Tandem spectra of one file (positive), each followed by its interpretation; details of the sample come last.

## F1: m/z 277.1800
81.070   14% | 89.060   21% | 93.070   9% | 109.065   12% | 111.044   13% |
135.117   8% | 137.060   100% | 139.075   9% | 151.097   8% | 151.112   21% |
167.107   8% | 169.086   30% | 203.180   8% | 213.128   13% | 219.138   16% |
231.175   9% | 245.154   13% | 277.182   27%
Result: Ion formula C17H25O3+; adduct and structure open. (p = 1.00). Eluted at 9.9 min.
Peak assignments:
  277.182 C17H25O3+ (precursor)
  245.154 C16H21O2+ loss of CH4O
  231.175 C16H23O+ loss of CH2O2
  219.138 C14H19O2+ loss of C3H6O
  213.128 C15H17O+ loss of C2H8O2
  203.180 C15H23+ loss of C2H2O3
  169.086 C9H13O3+ loss of C8H12
  167.107 C10H15O2+ loss of C7H10O
  151.112 C10H15O+ loss of C7H10O2
  139.075 C8H11O2+ loss of C9H14O
  137.060 C8H9O2+ loss of C9H16O
  135.117 C10H15+ loss of C7H10O3
  111.044 C6H7O2+ loss of C11H18O
  109.065 C7H9O+ loss of C10H16O2
  93.070 C7H9+ loss of C10H16O3
  81.070 C6H9+ loss of C11H16O3

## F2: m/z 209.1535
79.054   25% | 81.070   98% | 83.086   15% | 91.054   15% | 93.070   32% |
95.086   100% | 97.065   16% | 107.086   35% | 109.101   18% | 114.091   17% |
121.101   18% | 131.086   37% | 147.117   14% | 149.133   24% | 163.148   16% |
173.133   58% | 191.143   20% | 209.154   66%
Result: Ion formula C13H21O2+; adduct and structure open. (p = 1.00). Eluted at 11.2 min.
Peak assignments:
  209.154 C13H21O2+ (precursor)
  191.143 C13H19O+ loss of H2O
  173.133 C13H17+ loss of 2 H2O
  163.148 C12H19+ loss of CH2O2
  149.133 C11H17+ loss of C2H4O2
  147.117 C11H15+ loss of C2H6O2
  131.086 C10H11+ loss of C3H10O2
  121.101 C9H13+ loss of C4H8O2
  109.101 C8H13+ loss of C5H8O2
  107.086 C8H11+ loss of C5H10O2
  97.065 C6H9O+ loss of C7H12O
  95.086 C7H11+ loss of C6H10O2
  93.070 C7H9+ loss of C6H12O2
  91.054 C7H7+ loss of C6H14O2
  83.086 C6H11+ loss of C7H10O2
  81.070 C6H9+ loss of C7H12O2
  79.054 C6H7+ loss of C7H14O2

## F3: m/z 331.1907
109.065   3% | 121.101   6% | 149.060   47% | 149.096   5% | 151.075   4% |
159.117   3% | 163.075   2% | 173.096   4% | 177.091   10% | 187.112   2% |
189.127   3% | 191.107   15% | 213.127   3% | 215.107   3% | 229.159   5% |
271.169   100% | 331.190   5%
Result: Ion formula C20H27O4+; adduct and structure open. (p = 1.00). Eluted at 10.3 min.
Peak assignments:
  331.190 C20H27O4+ (precursor)
  271.169 C18H23O2+ loss of C2H4O2
  229.159 C16H21O+ loss of C4H6O3
  191.107 C12H15O2+ loss of C8H12O2
  177.091 C11H13O2+ loss of C9H14O2
  149.096 C10H13O+ loss of C10H14O3
  149.060 C9H9O2+ loss of C11H18O2
  121.101 C9H13+

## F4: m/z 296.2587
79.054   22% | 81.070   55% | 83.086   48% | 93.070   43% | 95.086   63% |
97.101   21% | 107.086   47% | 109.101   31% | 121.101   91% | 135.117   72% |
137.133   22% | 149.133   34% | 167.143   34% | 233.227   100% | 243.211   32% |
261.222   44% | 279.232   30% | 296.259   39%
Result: Ion formula C18H34NO2+; adduct and structure open. (p = 1.00). Eluted at 10.2 min.
Peak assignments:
  296.259 C18H34NO2+ (precursor)
  279.232 C18H31O2+ loss of NH3
  261.222 C18H29O+ loss of H2O + NH3
  243.211 C18H27+ loss of 2 H2O + NH3
  233.227 C17H29+ loss of CH5NO2
  167.143 C11H19O+ loss of C7H15NO
  149.133 C11H17+ loss of C7H17NO2
  137.133 C10H17+ loss of C8H17NO2
  135.117 C10H15+ loss of C8H19NO2
  121.101 C9H13+ loss of C9H21NO2
  109.101 C8H13+ loss of C10H21NO2
  107.086 C8H11+ loss of C10H23NO2
  97.101 C7H13+ loss of C11H21NO2
  95.086 C7H11+
  93.070 C7H9+
  83.086 C6H11+
  81.070 C6H9+
  79.054 C6H7+

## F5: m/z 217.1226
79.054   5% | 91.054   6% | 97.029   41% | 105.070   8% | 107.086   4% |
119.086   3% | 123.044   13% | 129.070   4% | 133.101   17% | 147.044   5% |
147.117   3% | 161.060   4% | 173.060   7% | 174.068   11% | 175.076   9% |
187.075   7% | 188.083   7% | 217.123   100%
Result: Ion formula C14H17O2+; adduct and structure open. (p = 1.00). Eluted at 9.5 min.
Peak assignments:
  217.123 C14H17O2+ (precursor)
  188.083 C12H12O2+•
  187.075 C12H11O2+ loss of C2H6
  175.076 C11H11O2+ loss of C3H6
  174.068 C11H10O2+•
  173.060 C11H9O2+ loss of C3H8
  161.060 C10H9O2+ loss of C4H8
  147.117 C11H15+ loss of C3H2O2
  147.044 C9H7O2+ loss of C5H10
  133.101 C10H13+ loss of C4H4O2
  129.070 C10H9+ loss of C4H8O2
  123.044 C7H7O2+ loss of C7H10
  119.086 C9H11+ loss of C5H6O2
  107.086 C8H11+ loss of C6H6O2
  105.070 C8H9+ loss of C6H8O2
  97.029 C5H5O2+ loss of C9H12
  91.054 C7H7+ loss of C7H10O2
  79.054 C6H7+ loss of C8H10O2

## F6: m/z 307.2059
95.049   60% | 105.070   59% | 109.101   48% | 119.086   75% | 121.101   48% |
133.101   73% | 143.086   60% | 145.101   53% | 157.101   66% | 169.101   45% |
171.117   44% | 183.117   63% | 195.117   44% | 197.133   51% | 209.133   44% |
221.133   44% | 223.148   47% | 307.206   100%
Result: Ion formula probably C22H27O+. (p = 0.81). Eluted at 10.2 min.
Peak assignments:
  307.206 C22H27O+ (precursor)
  223.148 C17H19+ loss of C5H8O
  221.133 C17H17+ loss of C5H10O
  209.133 C16H17+ loss of C6H10O
  197.133 C15H17+ loss of C7H10O
  195.117 C15H15+ loss of C7H12O
  183.117 C14H15+ loss of C8H12O
  171.117 C13H15+ loss of C9H12O
  169.101 C13H13+ loss of C9H14O
  157.101 C12H13+ loss of C10H14O
  145.101 C11H13+ loss of C11H14O
  143.086 C11H11+ loss of C11H16O
  133.101 C10H13+ loss of C12H14O
  121.101 C9H13+ loss of C13H14O
  119.086 C9H11+ loss of C13H16O
  109.101 C8H13+ loss of C14H14O
  105.070 C8H9+
  95.049 C6H7O+

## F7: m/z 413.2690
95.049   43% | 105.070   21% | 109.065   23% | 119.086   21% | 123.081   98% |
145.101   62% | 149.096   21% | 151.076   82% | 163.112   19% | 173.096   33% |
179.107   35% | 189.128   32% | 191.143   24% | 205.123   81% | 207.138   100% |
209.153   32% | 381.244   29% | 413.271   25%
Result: Ion formula C26H37O4+; adduct and structure open. (p = 0.98). Eluted at 9.8 min.
Peak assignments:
  413.271 C26H37O4+ (precursor)
  381.244 C25H33O3+ loss of CH4O
  209.153 C13H21O2+
  207.138 C13H19O2+
  205.123 C13H17O2+
  191.143 C13H19O+
  189.128 C13H17O+
  179.107 C11H15O2+
  173.096 C12H13O+
  163.112 C11H15O+
  151.076 C9H11O2+
  149.096 C10H13O+
  145.101 C11H13+
  123.081 C8H11O+
  119.086 C9H11+
  109.065 C7H9O+
  105.070 C8H9+
  95.049 C6H7O+

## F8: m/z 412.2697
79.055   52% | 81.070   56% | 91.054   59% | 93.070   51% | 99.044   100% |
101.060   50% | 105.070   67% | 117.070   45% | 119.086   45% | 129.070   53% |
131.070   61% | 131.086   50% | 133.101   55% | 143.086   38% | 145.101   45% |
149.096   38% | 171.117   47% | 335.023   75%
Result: Ion C22H38NO6+, likely [M+NH4]+ of C22H34O6; structure open. (p = 0.96). Eluted at 9.6 min.
Peak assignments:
  171.117 C13H15+
  149.096 C10H13O+
  145.101 C11H13+
  143.086 C11H11+
  133.101 C10H13+
  131.086 C10H11+
  131.070 C6H11O3+
  129.070 C10H9+
  119.086 C9H11+
  117.070 C9H9+
  105.070 C8H9+
  101.060 C5H9O2+
  99.044 C5H7O2+
  93.070 C7H9+
  91.054 C7H7+
  81.070 C6H9+
  79.055 C6H7+

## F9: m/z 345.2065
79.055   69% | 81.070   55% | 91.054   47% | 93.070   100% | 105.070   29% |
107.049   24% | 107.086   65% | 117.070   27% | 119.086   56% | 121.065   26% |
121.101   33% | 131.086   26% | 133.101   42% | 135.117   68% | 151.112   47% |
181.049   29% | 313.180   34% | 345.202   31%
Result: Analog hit: 7-ethenyl-1,4a,7-trimethyl-6-oxo-2,3,4,8,8a,9,10,10a-octahydrophenanthrene-1-carboxylic acid | C=CC1(C)CC2CCC3C(C)(C(=O)O)CCCC3(C)C2=CC1=O | [M+H]+ | delta +27.9949 | +CO. Ion C21H29O4+, neutral C21H28O4. The formula is firmer than the structure. Eluted at 10.5 min.
Peak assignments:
  345.202 C21H29O4+ (precursor)
  151.112 C10H15O+ loss of C11H14O3
  135.117 C10H15+
  133.101 C10H13+
  131.086 C10H11+
  121.101 C9H13+
  121.065 C8H9O+
  119.086 C9H11+
  117.070 C9H9+
  107.086 C8H11+
  107.049 C7H7O+
  105.070 C8H9+
  93.070 C7H9+
  91.054 C7H7+
  81.070 C6H9+
  79.055 C6H7+

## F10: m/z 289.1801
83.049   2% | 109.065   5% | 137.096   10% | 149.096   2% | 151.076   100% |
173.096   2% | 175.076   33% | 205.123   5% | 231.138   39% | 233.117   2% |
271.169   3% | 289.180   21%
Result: Ion formula C18H25O3+; adduct and structure open. May be an in-source fragment. (p = 1.00). Eluted at 9.4 min.
Peak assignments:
  289.180 C18H25O3+ (precursor)
  231.138 C15H19O2+ loss of C3H6O
  205.123 C13H17O2+ loss of C5H8O
  175.076 C11H11O2+ loss of C7H14O
  151.076 C9H11O2+ loss of C9H14O
  137.096 C9H13O+ loss of C9H12O2
  109.065 C7H9O+ loss of C11H16O2

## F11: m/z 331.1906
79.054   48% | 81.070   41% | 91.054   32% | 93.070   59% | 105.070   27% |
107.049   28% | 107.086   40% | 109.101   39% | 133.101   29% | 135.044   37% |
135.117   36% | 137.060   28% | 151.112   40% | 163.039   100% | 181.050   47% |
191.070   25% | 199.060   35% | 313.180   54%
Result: Ion formula C20H27O4+; adduct and structure open. (p = 1.00). Eluted at 10.0 min.
Peak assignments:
  313.180 C20H25O3+ loss of H2O
  191.070 C11H11O3+ loss of C9H16O
  181.050 C9H9O4+ loss of C11H18
  163.039 C9H7O3+ loss of C11H20O
  151.112 C10H15O+ loss of C10H12O3
  137.060 C8H9O2+ loss of C12H18O2
  135.117 C10H15+ loss of C10H12O4
  135.044 C8H7O2+ loss of C12H20O2
  133.101 C10H13+ loss of C10H14O4
  109.101 C8H13+
  107.086 C8H11+
  107.049 C7H7O+
  105.070 C8H9+
  93.070 C7H9+
  91.054 C7H7+
  81.070 C6H9+
  79.054 C6H7+

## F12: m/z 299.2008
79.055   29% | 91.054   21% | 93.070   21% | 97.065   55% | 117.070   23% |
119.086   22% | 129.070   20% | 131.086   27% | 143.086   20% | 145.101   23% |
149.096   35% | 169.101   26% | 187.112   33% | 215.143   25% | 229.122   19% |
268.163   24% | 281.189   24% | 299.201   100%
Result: Ion formula C20H27O2+; adduct and structure open. (p = 1.00). Eluted at 10.1 min.
Peak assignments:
  299.201 C20H27O2+ (precursor)
  281.189 C20H25O+ loss of H2O
  229.122 C15H17O2+ loss of C5H10
  215.143 C15H19O+ loss of C5H8O
  187.112 C13H15O+ loss of C7H12O
  169.101 C13H13+ loss of C7H14O2
  149.096 C10H13O+ loss of C10H14O
  145.101 C11H13+ loss of C9H14O2
  143.086 C11H11+ loss of C9H16O2
  131.086 C10H11+ loss of C10H16O2
  129.070 C10H9+ loss of C10H18O2
  119.086 C9H11+ loss of C11H16O2
  117.070 C9H9+ loss of C11H18O2
  97.065 C6H9O+
  93.070 C7H9+
  91.054 C7H7+
  79.055 C6H7+

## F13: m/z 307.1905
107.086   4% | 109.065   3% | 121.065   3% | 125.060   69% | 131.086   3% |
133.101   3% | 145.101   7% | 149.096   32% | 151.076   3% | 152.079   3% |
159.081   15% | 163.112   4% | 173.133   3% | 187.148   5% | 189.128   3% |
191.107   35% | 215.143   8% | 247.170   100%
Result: Ion formula C18H27O4+; adduct and structure open. (p = 0.99). Eluted at 10.0 min.
Peak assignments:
  247.170 C16H23O2+ loss of C2H4O2
  215.143 C15H19O+ loss of C3H8O3
  191.107 C12H15O2+ loss of C6H12O2
  187.148 C14H19+ loss of C4H8O4
  163.112 C11H15O+ loss of C7H12O3
  159.081 C11H11O+ loss of C7H16O3
  149.096 C10H13O+ loss of C8H14O3
  145.101 C11H13+ loss of C7H14O4
  125.060 C7H9O2+ loss of C11H18O2

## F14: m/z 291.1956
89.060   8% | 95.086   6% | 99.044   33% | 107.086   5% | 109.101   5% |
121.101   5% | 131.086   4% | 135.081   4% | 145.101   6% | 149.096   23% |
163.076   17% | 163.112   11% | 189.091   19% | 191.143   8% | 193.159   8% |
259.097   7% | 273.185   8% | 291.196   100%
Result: Ion formula C18H27O3+; adduct and structure open. (p = 1.00). Eluted at 10.1 min.
Peak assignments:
  291.196 C18H27O3+ (precursor)
  273.185 C18H25O2+ loss of H2O
  193.159 C13H21O+ loss of C5H6O2
  191.143 C13H19O+ loss of C5H8O2
  189.091 C12H13O2+ loss of C6H14O
  163.112 C11H15O+ loss of C7H12O2
  163.076 C10H11O2+ loss of C8H16O
  149.096 C10H13O+ loss of C8H14O2
  145.101 C11H13+ loss of C7H14O3
  135.081 C9H11O+ loss of C9H16O2
  131.086 C10H11+ loss of C8H16O3
  121.101 C9H13+ loss of C9H14O3
  109.101 C8H13+ loss of C10H14O3
  107.086 C8H11+ loss of C10H16O3
  99.044 C5H7O2+ loss of C13H20O
  95.086 C7H11+ loss of C11H16O3

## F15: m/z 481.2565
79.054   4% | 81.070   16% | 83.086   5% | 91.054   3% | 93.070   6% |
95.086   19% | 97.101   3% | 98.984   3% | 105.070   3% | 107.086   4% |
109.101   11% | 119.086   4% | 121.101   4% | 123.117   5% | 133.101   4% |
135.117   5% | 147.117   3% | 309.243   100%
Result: Lipid LPG 16:2 (C22H41O9P, [M+H]+); chains and positions are not fixed. (p = 0.91). Eluted at 9.8 min.
Peak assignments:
  309.243 C19H33O3+ loss of C3H9O6P
  135.117 C10H15+
  133.101 C10H13+
  123.117 C9H15+
  121.101 C9H13+
  109.101 C8H13+
  95.086 C7H11+
  93.070 C7H9+
  83.086 C6H11+
  81.070 C6H9+
  79.054 C6H7+

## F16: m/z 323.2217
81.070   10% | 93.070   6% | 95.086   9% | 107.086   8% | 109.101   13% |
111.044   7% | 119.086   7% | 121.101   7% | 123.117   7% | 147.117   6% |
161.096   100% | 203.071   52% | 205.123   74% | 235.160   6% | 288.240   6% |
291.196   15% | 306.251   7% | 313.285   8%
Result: Ion C19H31O4+, likely [M+H]+ of C19H30O4; structure open. (p = 0.95). Eluted at 10.7 min.
Ranked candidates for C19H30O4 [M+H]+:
  CCCCOCCOCCOC(=O)c1ccc(C(C)(C)C)cc1 (in silico), p=21%
  none of these, p=79%
Peak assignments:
  291.196 C18H27O3+ loss of CH4O
  205.123 C13H17O2+ loss of C6H14O2
  161.096 C11H13O+ loss of C8H18O3
  147.117 C11H15+ loss of C8H16O4
  123.117 C9H15+
  121.101 C9H13+
  119.086 C9H11+
  111.044 C6H7O2+
  109.101 C8H13+
  107.086 C8H11+
  95.086 C7H11+
  93.070 C7H9+
  81.070 C6H9+

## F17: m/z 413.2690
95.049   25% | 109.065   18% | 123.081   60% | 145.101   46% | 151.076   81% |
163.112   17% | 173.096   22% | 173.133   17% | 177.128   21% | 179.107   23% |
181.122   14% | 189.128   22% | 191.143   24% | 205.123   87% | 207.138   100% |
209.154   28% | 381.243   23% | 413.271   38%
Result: Ion formula C26H37O4+; adduct and structure open. (p = 0.98). Eluted at 10.1 min.
Peak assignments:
  413.271 C26H37O4+ (precursor)
  381.243 C25H33O3+ loss of CH4O
  209.154 C13H21O2+
  207.138 C13H19O2+
  205.123 C13H17O2+
  191.143 C13H19O+
  189.128 C13H17O+
  181.122 C11H17O2+
  179.107 C11H15O2+
  177.128 C12H17O+
  173.133 C13H17+
  173.096 C12H13O+
  163.112 C11H15O+
  151.076 C9H11O2+
  145.101 C11H13+
  123.081 C8H11O+
  109.065 C7H9O+
  95.049 C6H7O+

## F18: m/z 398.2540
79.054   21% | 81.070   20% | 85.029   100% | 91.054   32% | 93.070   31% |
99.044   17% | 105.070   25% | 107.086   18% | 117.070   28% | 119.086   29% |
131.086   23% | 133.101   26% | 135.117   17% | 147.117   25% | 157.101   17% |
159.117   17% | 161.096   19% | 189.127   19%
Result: Ion formula C21H36NO6+; adduct and structure open. (p = 0.98). Eluted at 9.7 min.
Peak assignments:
  189.127 C13H17O+
  161.096 C11H13O+
  159.117 C12H15+
  157.101 C12H13+
  147.117 C11H15+
  135.117 C10H15+
  133.101 C10H13+
  131.086 C10H11+
  119.086 C9H11+
  117.070 C9H9+
  107.086 C8H11+
  105.070 C8H9+
  99.044 C5H7O2+
  93.070 C7H9+
  91.054 C7H7+
  85.029 C4H5O2+
  81.070 C6H9+
  79.054 C6H7+

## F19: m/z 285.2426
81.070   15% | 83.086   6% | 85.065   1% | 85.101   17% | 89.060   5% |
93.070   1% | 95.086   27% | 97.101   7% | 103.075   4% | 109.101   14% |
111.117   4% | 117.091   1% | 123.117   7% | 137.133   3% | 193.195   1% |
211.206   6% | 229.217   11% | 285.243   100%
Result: Ion formula C17H33O3+; adduct and structure open. (p = 1.00). Eluted at 10.0 min.
Peak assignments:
  285.243 C17H33O3+ (precursor)
  229.217 C14H29O2+ loss of C3H4O
  211.206 C14H27O+ loss of C3H6O2
  193.195 C14H25+ loss of C3H8O3
  137.133 C10H17+ loss of C7H16O3
  123.117 C9H15+ loss of C8H18O3
  117.091 C6H13O2+ loss of C11H20O
  111.117 C8H15+ loss of C9H18O3
  109.101 C8H13+ loss of C9H20O3
  103.075 C5H11O2+ loss of C12H22O
  97.101 C7H13+ loss of C10H20O3
  95.086 C7H11+ loss of C10H22O3
  85.101 C6H13+
  83.086 C6H11+
  81.070 C6H9+

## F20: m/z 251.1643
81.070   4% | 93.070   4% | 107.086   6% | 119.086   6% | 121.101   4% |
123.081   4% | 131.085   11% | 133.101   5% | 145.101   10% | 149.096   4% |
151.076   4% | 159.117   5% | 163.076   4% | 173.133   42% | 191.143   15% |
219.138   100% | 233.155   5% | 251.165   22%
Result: Ion C15H23O3+, likely [M+H]+ of C15H22O3; structure open. (p = 0.92). Eluted at 9.5 min.
Ranked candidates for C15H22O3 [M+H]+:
  C=C1C2CCC(C)(C)C1CCC(=O)C2C(=O)OC, p=6%
  3-(2-adamantyl)-2-(methoxymethyl)prop-2-enoic acid, COCC(=CC1C2CC3CC(C2)CC1C3)C(=O)O, p=4%
  none of these, p=90%
Peak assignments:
  251.165 C15H23O3+ (precursor)
  219.138 C14H19O2+ loss of CH4O
  191.143 C13H19O+ loss of C2H4O2
  173.133 C13H17+ loss of C2H6O3
  159.117 C12H15+ loss of C3H8O3
  151.076 C9H11O2+ loss of C6H12O
  145.101 C11H13+ loss of C4H10O3
  133.101 C10H13+ loss of C5H10O3
  131.085 C10H11+ loss of C5H12O3
  119.086 C9H11+ loss of C6H12O3
  107.086 C8H11+ loss of C7H12O3

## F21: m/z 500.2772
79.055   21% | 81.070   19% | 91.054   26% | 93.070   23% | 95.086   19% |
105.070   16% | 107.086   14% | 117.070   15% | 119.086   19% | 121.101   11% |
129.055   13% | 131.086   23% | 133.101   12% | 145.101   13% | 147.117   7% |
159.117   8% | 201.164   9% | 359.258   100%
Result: lysophosphatidylethanolamine; LPE 20:5; C25H42NO7P; [M+H]+. Double-bond position and branching are not determined. Eluted at 9.5 min.
Peak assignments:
  359.258 C23H35O3+ loss of C2H8NO4P
  201.164 C15H21+
  159.117 C12H15+
  147.117 C11H15+
  145.101 C11H13+
  133.101 C10H13+
  131.086 C10H11+
  129.055 C6H9O3+
  121.101 C9H13+
  119.086 C9H11+
  117.070 C9H9+
  107.086 C8H11+
  105.070 C8H9+
  95.086 C7H11+
  93.070 C7H9+
  91.054 C7H7+
  81.070 C6H9+
  79.055 C6H7+

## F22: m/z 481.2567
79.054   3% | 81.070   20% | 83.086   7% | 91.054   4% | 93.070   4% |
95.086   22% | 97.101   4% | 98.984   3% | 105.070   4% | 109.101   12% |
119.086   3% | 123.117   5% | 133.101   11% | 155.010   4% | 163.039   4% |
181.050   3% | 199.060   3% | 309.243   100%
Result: Lipid LPG 16:2 (C22H41O9P, [M+H]+); chains and positions are not fixed. (p = 0.91). Eluted at 10.2 min.
Peak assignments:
  309.243 C19H33O3+ loss of C3H9O6P
  155.010 C3H8O5P+
  133.101 C10H13+
  123.117 C9H15+
  109.101 C8H13+
  95.086 C7H11+
  93.070 C7H9+
  83.086 C6H11+
  81.070 C6H9+

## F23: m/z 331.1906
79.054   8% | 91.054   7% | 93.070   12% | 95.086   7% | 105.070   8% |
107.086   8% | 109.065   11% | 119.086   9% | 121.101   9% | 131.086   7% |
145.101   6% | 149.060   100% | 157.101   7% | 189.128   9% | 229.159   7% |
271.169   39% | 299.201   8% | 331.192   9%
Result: Ion C20H27O4+, likely [M+H]+ of C20H26O4; structure open. (p = 0.77). Eluted at 10.4 min.
Peak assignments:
  331.192 C20H27O4+ (precursor)
  271.169 C18H23O2+ loss of C2H4O2
  229.159 C16H21O+ loss of C4H6O3
  189.128 C13H17O+ loss of C7H10O3
  157.101 C12H13+ loss of C8H14O4
  149.060 C9H9O2+ loss of C11H18O2
  145.101 C11H13+ loss of C9H14O4
  131.086 C10H11+
  121.101 C9H13+
  119.086 C9H11+
  109.065 C7H9O+
  107.086 C8H11+
  105.070 C8H9+
  95.086 C7H11+
  93.070 C7H9+
  91.054 C7H7+
  79.054 C6H7+

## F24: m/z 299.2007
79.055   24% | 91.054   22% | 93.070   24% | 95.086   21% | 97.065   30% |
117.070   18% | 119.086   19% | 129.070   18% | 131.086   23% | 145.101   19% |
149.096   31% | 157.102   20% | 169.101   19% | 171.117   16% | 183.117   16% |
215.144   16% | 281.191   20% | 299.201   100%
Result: Ion formula C20H27O2+; adduct and structure open. (p = 1.00). Eluted at 10.7 min.
Peak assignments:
  299.201 C20H27O2+ (precursor)
  281.191 C20H25O+ loss of H2O
  215.144 C15H19O+ loss of C5H8O
  183.117 C14H15+ loss of C6H12O2
  171.117 C13H15+ loss of C7H12O2
  169.101 C13H13+ loss of C7H14O2
  157.102 C12H13+ loss of C8H14O2
  149.096 C10H13O+ loss of C10H14O
  145.101 C11H13+ loss of C9H14O2
  131.086 C10H11+ loss of C10H16O2
  129.070 C10H9+ loss of C10H18O2
  119.086 C9H11+ loss of C11H16O2
  117.070 C9H9+ loss of C11H18O2
  97.065 C6H9O+
  95.086 C7H11+
  93.070 C7H9+
  91.054 C7H7+
  79.055 C6H7+

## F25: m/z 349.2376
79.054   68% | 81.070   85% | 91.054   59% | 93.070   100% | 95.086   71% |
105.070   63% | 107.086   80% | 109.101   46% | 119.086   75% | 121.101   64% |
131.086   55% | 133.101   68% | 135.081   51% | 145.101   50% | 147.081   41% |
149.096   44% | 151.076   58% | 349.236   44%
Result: Ion C21H33O4+, likely [M+H]+ of C21H32O4; structure open. (p = 0.80). Eluted at 10.2 min.
Peak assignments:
  349.236 C21H33O4+ (precursor)
  151.076 C9H11O2+ loss of C12H22O2
  149.096 C10H13O+
  147.081 C10H11O+
  145.101 C11H13+
  135.081 C9H11O+
  133.101 C10H13+
  131.086 C10H11+
  121.101 C9H13+
  119.086 C9H11+
  109.101 C8H13+
  107.086 C8H11+
  105.070 C8H9+
  95.086 C7H11+
  93.070 C7H9+
  91.054 C7H7+
  81.070 C6H9+
  79.054 C6H7+

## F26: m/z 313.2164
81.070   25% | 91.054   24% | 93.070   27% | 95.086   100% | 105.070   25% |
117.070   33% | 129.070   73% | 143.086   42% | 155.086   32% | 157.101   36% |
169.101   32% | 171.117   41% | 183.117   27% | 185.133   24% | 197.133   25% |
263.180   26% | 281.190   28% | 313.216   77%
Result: Ion formula C21H29O2+; adduct and structure open. (p = 1.00). Eluted at 9.9 min.
Peak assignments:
  313.216 C21H29O2+ (precursor)
  281.190 C20H25O+ loss of CH4O
  263.180 C20H23+ loss of CH6O2
  197.133 C15H17+ loss of C6H12O2
  185.133 C14H17+ loss of C7H12O2
  183.117 C14H15+ loss of C7H14O2
  171.117 C13H15+ loss of C8H14O2
  169.101 C13H13+ loss of C8H16O2
  157.101 C12H13+ loss of C9H16O2
  155.086 C12H11+ loss of C9H18O2
  143.086 C11H11+ loss of C10H18O2
  129.070 C10H9+ loss of C11H20O2
  117.070 C9H9+ loss of C12H20O2
  105.070 C8H9+
  95.086 C7H11+
  93.070 C7H9+
  91.054 C7H7+
  81.070 C6H9+

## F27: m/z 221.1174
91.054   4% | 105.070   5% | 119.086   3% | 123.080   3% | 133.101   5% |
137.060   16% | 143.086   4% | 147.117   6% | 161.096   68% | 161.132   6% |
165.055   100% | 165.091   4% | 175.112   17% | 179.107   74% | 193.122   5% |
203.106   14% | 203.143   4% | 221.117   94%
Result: Ion formula C13H17O3+; adduct and structure open. (p = 1.00). Eluted at 10.3 min.
Peak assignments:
  221.117 C13H17O3+ (precursor)
  203.106 C13H15O2+ loss of H2O
  193.122 C12H17O2+ loss of CO
  179.107 C11H15O2+ loss of C2H2O
  175.112 C12H15O+ loss of CH2O2
  165.055 C9H9O3+ loss of C4H8
  161.096 C11H13O+ loss of C2H4O2
  147.117 C11H15+ loss of C2H2O3
  137.060 C8H9O2+ loss of C5H8O
  133.101 C10H13+ loss of C3H4O3
  105.070 C8H9+ loss of C5H8O3
  91.054 C7H7+ loss of C6H10O3

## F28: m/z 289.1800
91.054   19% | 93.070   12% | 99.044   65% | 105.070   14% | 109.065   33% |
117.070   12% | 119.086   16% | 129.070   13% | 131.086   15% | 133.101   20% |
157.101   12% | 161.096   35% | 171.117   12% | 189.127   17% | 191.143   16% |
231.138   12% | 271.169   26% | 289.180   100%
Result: Ion formula C18H25O3+; adduct and structure open. (p = 1.00). Eluted at 9.7 min.
Peak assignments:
  289.180 C18H25O3+ (precursor)
  271.169 C18H23O2+ loss of H2O
  231.138 C15H19O2+ loss of C3H6O
  191.143 C13H19O+ loss of C5H6O2
  189.127 C13H17O+ loss of C5H8O2
  171.117 C13H15+ loss of C5H10O3
  161.096 C11H13O+ loss of C7H12O2
  157.101 C12H13+ loss of C6H12O3
  133.101 C10H13+ loss of C8H12O3
  131.086 C10H11+ loss of C8H14O3
  129.070 C10H9+ loss of C8H16O3
  119.086 C9H11+ loss of C9H14O3
  117.070 C9H9+ loss of C9H16O3
  109.065 C7H9O+ loss of C11H16O2
  105.070 C8H9+ loss of C10H16O3
  99.044 C5H7O2+ loss of C13H18O
  93.070 C7H9+ loss of C11H16O3
  91.054 C7H7+ loss of C11H18O3

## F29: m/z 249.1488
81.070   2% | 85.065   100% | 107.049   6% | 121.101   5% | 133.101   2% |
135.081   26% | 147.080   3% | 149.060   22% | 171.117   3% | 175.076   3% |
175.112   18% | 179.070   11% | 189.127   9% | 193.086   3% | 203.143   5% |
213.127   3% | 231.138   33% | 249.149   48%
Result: Ion C15H21O3+, likely [M+H]+ of C15H20O3; structure open. (p = 0.90). Eluted at 9.7 min.
Peak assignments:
  249.149 C15H21O3+ (precursor)
  231.138 C15H19O2+ loss of H2O
  203.143 C14H19O+ loss of CH2O2
  189.127 C13H17O+ loss of C2H4O2
  179.070 C10H11O3+ loss of C5H10
  175.112 C12H15O+ loss of C3H6O2
  149.060 C9H9O2+ loss of C6H12O
  135.081 C9H11O+ loss of C6H10O2
  121.101 C9H13+ loss of C6H8O3
  107.049 C7H7O+ loss of C8H14O2
  85.065 C5H9O+ loss of C10H12O2

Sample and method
Source given for the study: Ocean Environmental Samples
MS platform: Q Exactive
Study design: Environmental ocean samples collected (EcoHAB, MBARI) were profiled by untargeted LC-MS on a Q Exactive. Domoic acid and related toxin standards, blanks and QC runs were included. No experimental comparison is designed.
This injection: method: Q Exactive
Project: 220420 EcoHABMBARI0421 EnvMetabOrbi
Tags: Ocean
